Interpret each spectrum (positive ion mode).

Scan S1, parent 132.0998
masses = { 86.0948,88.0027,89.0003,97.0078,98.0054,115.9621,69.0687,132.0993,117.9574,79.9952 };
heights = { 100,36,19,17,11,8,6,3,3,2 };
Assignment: Unassigned. RT 385 s.

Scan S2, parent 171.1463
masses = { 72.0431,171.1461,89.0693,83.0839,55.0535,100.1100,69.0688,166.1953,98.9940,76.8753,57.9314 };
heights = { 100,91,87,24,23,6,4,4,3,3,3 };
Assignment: Not annotated. RT 386 s.

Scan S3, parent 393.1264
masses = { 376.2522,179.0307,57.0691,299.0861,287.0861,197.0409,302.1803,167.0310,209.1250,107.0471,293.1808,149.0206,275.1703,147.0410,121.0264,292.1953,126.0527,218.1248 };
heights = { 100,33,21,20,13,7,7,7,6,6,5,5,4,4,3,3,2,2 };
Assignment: Not annotated. RT 392 s.

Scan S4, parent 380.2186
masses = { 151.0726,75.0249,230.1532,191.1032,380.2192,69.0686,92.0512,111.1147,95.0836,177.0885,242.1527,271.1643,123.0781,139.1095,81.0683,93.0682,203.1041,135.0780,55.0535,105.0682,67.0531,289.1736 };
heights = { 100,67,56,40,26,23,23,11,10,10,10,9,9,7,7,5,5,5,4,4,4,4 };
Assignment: No annotation. RT 393 s.

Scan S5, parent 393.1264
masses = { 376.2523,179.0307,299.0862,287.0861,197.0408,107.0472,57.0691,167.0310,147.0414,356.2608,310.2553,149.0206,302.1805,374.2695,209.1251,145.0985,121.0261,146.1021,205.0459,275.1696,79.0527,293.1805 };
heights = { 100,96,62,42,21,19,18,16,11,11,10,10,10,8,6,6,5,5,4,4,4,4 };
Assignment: Unknown. RT 395 s.

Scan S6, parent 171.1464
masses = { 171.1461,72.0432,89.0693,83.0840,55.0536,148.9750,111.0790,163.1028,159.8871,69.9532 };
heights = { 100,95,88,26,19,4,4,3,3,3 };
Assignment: No annotation. RT 402 s.

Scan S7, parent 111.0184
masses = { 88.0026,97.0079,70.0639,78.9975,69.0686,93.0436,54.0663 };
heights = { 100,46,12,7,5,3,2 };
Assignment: Unknown. RT 405 s.

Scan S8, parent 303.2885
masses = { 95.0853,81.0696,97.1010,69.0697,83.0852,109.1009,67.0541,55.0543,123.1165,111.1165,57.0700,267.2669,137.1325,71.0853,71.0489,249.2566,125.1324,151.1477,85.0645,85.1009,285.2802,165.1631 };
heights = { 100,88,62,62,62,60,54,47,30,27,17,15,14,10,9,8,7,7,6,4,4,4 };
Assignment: Level 3: related to the [M+H-H2O]+ ion of 9,10-Dihydroxystearic acid, CCCCCCCCC(O)C(O)CCCCCCCC(=O)O, with +H4 (+4.0313 Da). Ion formula C18H39O3+. Most simply four more hydrogens, position undetermined. Treat the relationship as a lead only. RT 406 s.
Peak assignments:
- 55.0543 C4H7+
- 57.0700 C4H9+
- 67.0541 C5H7+
- 69.0697 C5H9+
- 71.0853 C5H11+
- 81.0696 C6H9+
- 83.0852 C6H11+
- 85.1009 C6H13+
- 95.0853 C7H11+
- 97.1010 C7H13+
- 109.1009 C8H13+ loss of C10H26O3
- 111.1165 C8H15+ loss of C10H24O3
- 123.1165 C9H15+ loss of C9H24O3
- 137.1325 C10H17+ loss of C8H22O3
- 151.1477 C11H19+ loss of C7H20O3
- 249.2566 C18H33+ loss of 3 H2O
- 267.2669 C18H35O+ loss of 2 H2O

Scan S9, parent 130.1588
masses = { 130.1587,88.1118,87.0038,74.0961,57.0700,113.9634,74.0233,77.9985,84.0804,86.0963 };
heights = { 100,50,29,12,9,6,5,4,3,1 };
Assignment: Composition C8H20N+; not identified further. Estimated probability 1.00. RT 407 s.
Peak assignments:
- 57.0700 C4H9+ loss of C4H11N
- 74.0961 C4H12N+ loss of C4H8
- 88.1118 C5H14N+ loss of C3H6
- 130.1587 C8H20N+ (precursor)

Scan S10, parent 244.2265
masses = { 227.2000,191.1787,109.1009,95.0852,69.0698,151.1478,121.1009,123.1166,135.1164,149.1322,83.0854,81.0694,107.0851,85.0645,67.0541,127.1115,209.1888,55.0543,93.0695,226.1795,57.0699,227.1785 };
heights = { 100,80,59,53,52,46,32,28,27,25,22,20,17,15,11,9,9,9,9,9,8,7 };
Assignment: Composition C14H30NO2+; not identified further. Estimated probability 1.00. RT 409 s.
Peak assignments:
- 55.0543 C4H7+ loss of C10H23NO2
- 57.0699 C4H9+ loss of C10H21NO2
- 67.0541 C5H7+ loss of C9H23NO2
- 69.0698 C5H9+ loss of C9H21NO2
- 81.0694 C6H9+ loss of C8H21NO2
- 83.0854 C6H11+ loss of C8H19NO2
- 85.0645 C5H9O+ loss of C9H21NO
- 93.0695 C7H9+ loss of C7H21NO2
- 95.0852 C7H11+ loss of C7H19NO2
- 107.0851 C8H11+ loss of C6H19NO2
- 109.1009 C8H13+ loss of C6H17NO2
- 121.1009 C9H13+ loss of C5H17NO2
- 123.1166 C9H15+ loss of C5H15NO2
- 127.1115 C8H15O+ loss of C6H15NO
- 149.1322 C11H17+ loss of C3H13NO2
- 151.1478 C11H19+ loss of C3H11NO2
- 191.1787 C14H23+ loss of 2 H2O + NH3
- 209.1888 C14H25O+ loss of H2O + NH3
- 227.2000 C14H27O2+ loss of NH3

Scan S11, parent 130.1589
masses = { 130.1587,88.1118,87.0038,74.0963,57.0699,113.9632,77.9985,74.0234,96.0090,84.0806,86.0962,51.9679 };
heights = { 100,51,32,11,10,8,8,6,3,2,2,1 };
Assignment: Composition C8H20N+; not identified further. Likely class: Organonitrogen compounds. Estimated probability 1.00. RT 411 s.
Peak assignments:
- 57.0699 C4H9+ loss of C4H11N
- 74.0963 C4H12N+ loss of C4H8
- 88.1118 C5H14N+ loss of C3H6
- 130.1587 C8H20N+ (precursor)

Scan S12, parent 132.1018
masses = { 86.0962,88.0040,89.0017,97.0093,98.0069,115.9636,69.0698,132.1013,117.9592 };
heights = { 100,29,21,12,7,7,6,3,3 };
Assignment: Likely formula C6H13NO2 ([M+H]+, ion C6H14NO2+). Likely class: Carboxylic acids and derivatives. Estimated probability 1.00. RT 411 s.
Peak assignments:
- 69.0698 C5H9+ loss of CH5NO2
- 86.0962 C5H12N+ loss of CH2O2
- 132.1013 C6H14NO2+ (precursor)
Candidates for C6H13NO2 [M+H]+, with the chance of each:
- 0.13 Leucine, CC(C)CC(N)C(=O)O
- 0.06 Isoleucine, CCC(C)C(N)C(=O)O
- 0.04 Norleucine, CCCCC(N)C(=O)O
- 0.77 not listed

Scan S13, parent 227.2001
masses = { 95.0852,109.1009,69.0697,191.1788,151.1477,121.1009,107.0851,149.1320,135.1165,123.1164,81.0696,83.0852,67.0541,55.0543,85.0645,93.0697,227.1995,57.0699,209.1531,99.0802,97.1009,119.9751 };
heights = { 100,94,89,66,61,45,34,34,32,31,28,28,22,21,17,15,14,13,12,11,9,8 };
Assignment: Composition C14H27O2+; not identified further. Estimated probability 1.00. RT 412 s.
Peak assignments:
- 55.0543 C4H7+ loss of C10H20O2
- 57.0699 C4H9+ loss of C10H18O2
- 67.0541 C5H7+ loss of C9H20O2
- 69.0697 C5H9+ loss of C9H18O2
- 81.0696 C6H9+ loss of C8H18O2
- 83.0852 C6H11+ loss of C8H16O2
- 85.0645 C5H9O+ loss of C9H18O
- 93.0697 C7H9+ loss of C7H18O2
- 95.0852 C7H11+ loss of C7H16O2
- 97.1009 C7H13+ loss of C7H14O2
- 99.0802 C6H11O+ loss of C8H16O
- 107.0851 C8H11+ loss of C6H16O2
- 109.1009 C8H13+ loss of C6H14O2
- 121.1009 C9H13+ loss of C5H14O2
- 123.1164 C9H15+ loss of C5H12O2
- 149.1320 C11H17+ loss of C3H10O2
- 151.1477 C11H19+ loss of C3H8O2
- 191.1788 C14H23+ loss of 2 H2O
- 227.1995 C14H27O2+ (precursor)

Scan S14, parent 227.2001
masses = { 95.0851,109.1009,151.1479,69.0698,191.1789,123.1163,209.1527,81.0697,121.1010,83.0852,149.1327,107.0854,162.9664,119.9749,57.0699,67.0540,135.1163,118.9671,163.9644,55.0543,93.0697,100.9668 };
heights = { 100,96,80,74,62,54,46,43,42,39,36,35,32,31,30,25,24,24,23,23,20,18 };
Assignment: Likely formula C14H26O2 ([M+H]+, ion C14H27O2+). Estimated probability 0.92. RT 415 s.
Peak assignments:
- 55.0543 C4H7+ loss of C10H20O2
- 57.0699 C4H9+ loss of C10H18O2
- 67.0540 C5H7+ loss of C9H20O2
- 69.0698 C5H9+ loss of C9H18O2
- 81.0697 C6H9+ loss of C8H18O2
- 83.0852 C6H11+ loss of C8H16O2
- 93.0697 C7H9+ loss of C7H18O2
- 95.0851 C7H11+ loss of C7H16O2
- 107.0854 C8H11+ loss of C6H16O2
- 109.1009 C8H13+ loss of C6H14O2
- 121.1010 C9H13+ loss of C5H14O2
- 123.1163 C9H15+ loss of C5H12O2
- 149.1327 C11H17+ loss of C3H10O2
- 151.1479 C11H19+ loss of C3H8O2
- 191.1789 C14H23+ loss of 2 H2O

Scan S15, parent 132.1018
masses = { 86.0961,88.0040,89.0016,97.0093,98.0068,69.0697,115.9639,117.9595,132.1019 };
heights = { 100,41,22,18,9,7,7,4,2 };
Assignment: Likely formula C6H13NO2 ([M+H]+, ion C6H14NO2+). Estimated probability 1.00. RT 416 s.
Peak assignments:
- 69.0697 C5H9+ loss of CH5NO2
- 86.0961 C5H12N+ loss of CH2O2
- 132.1019 C6H14NO2+ (precursor)
Candidates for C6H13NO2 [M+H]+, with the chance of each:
- 0.13 Leucine, CC(C)CC(N)C(=O)O
- 0.06 Isoleucine, CCC(C)C(N)C(=O)O
- 0.04 Norleucine, CCCCC(N)C(=O)O
- 0.77 not listed

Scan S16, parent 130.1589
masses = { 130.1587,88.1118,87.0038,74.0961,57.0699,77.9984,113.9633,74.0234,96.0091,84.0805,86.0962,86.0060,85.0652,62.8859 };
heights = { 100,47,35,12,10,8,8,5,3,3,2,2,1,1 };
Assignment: Composition C8H20N+; not identified further. Estimated probability 1.00. RT 418 s.
Peak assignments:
- 57.0699 C4H9+ loss of C4H11N
- 74.0961 C4H12N+ loss of C4H8
- 86.0962 C5H12N+ loss of C3H8
- 88.1118 C5H14N+ loss of C3H6
- 130.1587 C8H20N+ (precursor)

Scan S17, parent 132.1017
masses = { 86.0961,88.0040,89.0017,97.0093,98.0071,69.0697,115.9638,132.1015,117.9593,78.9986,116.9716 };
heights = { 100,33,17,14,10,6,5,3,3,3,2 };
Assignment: Likely formula C6H13NO2 ([M+H]+, ion C6H14NO2+). Estimated probability 1.00. RT 419 s.
Peak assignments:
- 69.0697 C5H9+ loss of CH5NO2
- 86.0961 C5H12N+ loss of CH2O2
- 132.1015 C6H14NO2+ (precursor)
Candidates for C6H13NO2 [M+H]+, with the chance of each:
- 0.13 Leucine, CC(C)CC(N)C(=O)O
- 0.06 Isoleucine, CCC(C)C(N)C(=O)O
- 0.04 Norleucine, CCCCC(N)C(=O)O
- 0.77 not listed

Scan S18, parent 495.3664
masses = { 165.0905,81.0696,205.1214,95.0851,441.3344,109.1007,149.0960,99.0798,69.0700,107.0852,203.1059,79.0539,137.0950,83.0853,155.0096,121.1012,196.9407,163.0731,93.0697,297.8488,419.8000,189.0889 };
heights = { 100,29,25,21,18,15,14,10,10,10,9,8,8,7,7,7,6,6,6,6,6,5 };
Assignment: Likely formula C29H50O6 ([M+H]+, ion C29H51O6+). Estimated probability 0.92. RT 420 s.
Peak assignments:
- 69.0700 C5H9+
- 79.0539 C6H7+
- 81.0696 C6H9+
- 83.0853 C6H11+
- 93.0697 C7H9+
- 95.0851 C7H11+
- 99.0798 C6H11O+
- 107.0852 C8H11+
- 109.1007 C8H13+
- 121.1012 C9H13+
- 137.0950 C9H13O+
- 149.0960 C10H13O+
- 165.0905 C10H13O2+
- 203.1059 C13H15O2+
- 205.1214 C13H17O2+
- 441.3344 C29H45O3+ loss of 3 H2O

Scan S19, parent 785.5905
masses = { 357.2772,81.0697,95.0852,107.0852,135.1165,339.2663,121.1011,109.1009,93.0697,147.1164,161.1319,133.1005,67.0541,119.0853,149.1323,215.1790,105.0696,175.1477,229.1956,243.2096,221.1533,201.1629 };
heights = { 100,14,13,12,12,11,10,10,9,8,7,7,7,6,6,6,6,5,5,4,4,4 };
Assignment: Composition C48H81O8+; not identified further. Estimated probability 1.00. RT 422 s.
Peak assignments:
- 67.0541 C5H7+
- 81.0697 C6H9+
- 93.0697 C7H9+
- 95.0852 C7H11+
- 105.0696 C8H9+
- 107.0852 C8H11+
- 109.1009 C8H13+
- 119.0853 C9H11+
- 121.1011 C9H13+
- 133.1005 C10H13+
- 135.1165 C10H15+
- 147.1164 C11H15+
- 149.1323 C11H17+
- 161.1319 C12H17+
- 175.1477 C13H19+
- 201.1629 C15H21+
- 215.1790 C16H23+
- 221.1533 C14H21O2+
- 229.1956 C17H25+
- 243.2096 C18H27+
- 339.2663 C24H35O+
- 357.2772 C24H37O2+
Candidates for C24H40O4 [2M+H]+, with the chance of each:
- 0.30 Deoxycholic acid, CC(CCC(=O)O)C1CCC2C3CCC4CC(O)CCC4(C)C3CC(O)C12C
- 0.04 ChenoDeoxyCholic acid, CC(CCC(=O)O)C1CCC2C3C(O)CC4CC(O)CCC4(C)C3CCC12C
- 0.66 not listed

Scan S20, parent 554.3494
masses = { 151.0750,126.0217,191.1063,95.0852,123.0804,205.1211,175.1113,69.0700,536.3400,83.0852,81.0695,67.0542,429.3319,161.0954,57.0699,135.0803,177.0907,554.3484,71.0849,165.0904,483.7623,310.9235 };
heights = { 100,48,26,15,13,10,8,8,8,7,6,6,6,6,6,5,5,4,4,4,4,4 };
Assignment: Likely formula C30H51NO6S ([M+H]+, ion C30H52NO6S+). Estimated probability 0.95. RT 422 s.
Peak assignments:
- 57.0699 C4H9+
- 67.0542 C5H7+
- 69.0700 C5H9+
- 71.0849 C5H11+
- 81.0695 C6H9+
- 83.0852 C6H11+
- 95.0852 C7H11+
- 123.0804 C8H11O+
- 126.0217 C2H8NO3S+
- 135.0803 C9H11O+
- 151.0750 C9H11O2+
- 161.0954 C11H13O+
- 165.0904 C10H13O2+
- 175.1113 C12H15O+
- 177.0907 C11H13O2+
- 191.1063 C12H15O2+
- 205.1211 C13H17O2+
- 536.3400 C30H50NO5S+ loss of H2O
- 554.3484 C30H52NO6S+ (precursor)
Candidates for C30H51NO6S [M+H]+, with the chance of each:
- 0.20 Cc1c(O)cc2c(c1C)OC(C)(CCCC(C)CCCC(C)CCCC(C)C(=O)NCCS(=O)(=O)O)CC2 (in silico)
- 0.80 not listed

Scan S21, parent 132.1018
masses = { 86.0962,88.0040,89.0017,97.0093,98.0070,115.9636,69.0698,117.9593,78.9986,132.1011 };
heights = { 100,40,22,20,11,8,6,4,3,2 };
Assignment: Likely formula C6H13NO2 ([M+H]+, ion C6H14NO2+). Likely class: Carboxylic acids and derivatives. Estimated probability 1.00. RT 423 s.
Peak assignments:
- 69.0698 C5H9+ loss of CH5NO2
- 86.0962 C5H12N+ loss of CH2O2
- 132.1011 C6H14NO2+ (precursor)
Candidates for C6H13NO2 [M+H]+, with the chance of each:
- 0.13 Leucine, CC(C)CC(N)C(=O)O
- 0.06 Isoleucine, CCC(C)C(N)C(=O)O
- 0.04 Norleucine, CCCCC(N)C(=O)O
- 0.77 not listed

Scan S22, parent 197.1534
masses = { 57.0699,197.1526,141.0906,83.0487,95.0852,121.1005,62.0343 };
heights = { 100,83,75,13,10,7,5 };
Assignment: Likely formula C12H20O2 ([M+H]+, ion C12H21O2+). Estimated probability 0.95. RT 423 s.
Peak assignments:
- 57.0699 C4H9+ loss of C8H12O2
- 83.0487 C5H7O+ loss of C7H14O
- 95.0852 C7H11+ loss of C5H10O2
- 121.1005 C9H13+ loss of C3H8O2
- 141.0906 C8H13O2+ loss of C4H8
- 197.1526 C12H21O2+ (precursor)
Candidates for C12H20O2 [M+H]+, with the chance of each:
- 0.44 2-tert-butyl-5,5-dimethylcyclohexane-1,3-dione, CC1(C)CC(=O)C(C(C)(C)C)C(=O)C1
- 0.06 5,5-dimethyl-3-(2-methylpropoxy)cyclohex-2-en-1-one, CC(C)COC1=CC(=O)CC(C)(C)C1
- 0.50 not listed

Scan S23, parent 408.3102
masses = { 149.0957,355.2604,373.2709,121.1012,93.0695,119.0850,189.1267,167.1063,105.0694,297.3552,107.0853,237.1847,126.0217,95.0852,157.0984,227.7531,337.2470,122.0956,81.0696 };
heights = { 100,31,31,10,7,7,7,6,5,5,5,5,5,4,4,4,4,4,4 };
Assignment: Likely formula C24H38O4 ([M+NH4]+, ion C24H42NO4+). Estimated probability 0.98. RT 423 s.
Peak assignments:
- 93.0695 C7H9+
- 95.0852 C7H11+
- 105.0694 C8H9+
- 107.0853 C8H11+
- 119.0850 C9H11+
- 121.1012 C9H13+
- 149.0957 C10H13O+
- 167.1063 C10H15O2+
- 189.1267 C13H17O+
- 237.1847 C15H25O2+ loss of C9H17NO2
- 355.2604 C24H35O2+ loss of 2 H2O + NH3
- 373.2709 C24H37O3+ loss of H2O + NH3

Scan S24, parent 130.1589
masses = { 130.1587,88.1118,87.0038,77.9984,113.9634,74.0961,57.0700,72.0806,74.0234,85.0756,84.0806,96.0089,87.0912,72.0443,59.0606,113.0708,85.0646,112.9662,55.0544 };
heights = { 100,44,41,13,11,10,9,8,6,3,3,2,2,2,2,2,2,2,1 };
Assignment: Composition C8H20N+; not identified further. Possibly formed in the source. Estimated probability 0.96. RT 426 s.
Peak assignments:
- 57.0700 C4H9+ loss of C4H11N
- 72.0806 C4H10N+ loss of C4H10
- 74.0961 C4H12N+ loss of C4H8
- 88.1118 C5H14N+ loss of C3H6
- 130.1587 C8H20N+ (precursor)

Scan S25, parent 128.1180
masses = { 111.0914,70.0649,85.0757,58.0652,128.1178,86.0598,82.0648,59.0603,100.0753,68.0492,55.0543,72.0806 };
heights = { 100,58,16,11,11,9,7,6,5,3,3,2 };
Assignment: Likely formula C6H13N3 ([M+H]+, ion C6H14N3+). Estimated probability 0.91. RT 429 s.
Peak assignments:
- 58.0652 C3H8N+ loss of C3H6N2
- 59.0603 C2H7N2+ loss of C4H7N
- 70.0649 C4H8N+ loss of C2H6N2
- 82.0648 C5H8N+ loss of CH6N2
- 85.0757 C4H9N2+ loss of C2H5N
- 111.0914 C6H11N2+ loss of NH3
- 128.1178 C6H14N3+ (precursor)
Candidates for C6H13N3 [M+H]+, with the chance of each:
- 0.23 2-(2-methyl-4,5-dihydroimidazol-1-yl)ethanamine, CC1=NCCN1CCN
- 0.06 (2-methyl-1,4,5,6-tetrahydropyrimidin-6-yl)methanamine, CC1=NCCC(CN)N1
- 0.04 2,6-dimethyl-1,4,5,6-tetrahydropyrimidin-4-amine, CC1=NC(N)CC(C)N1
- 0.67 not listed

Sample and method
Organism: Mus musculus
MS platform: Q Exactive
Data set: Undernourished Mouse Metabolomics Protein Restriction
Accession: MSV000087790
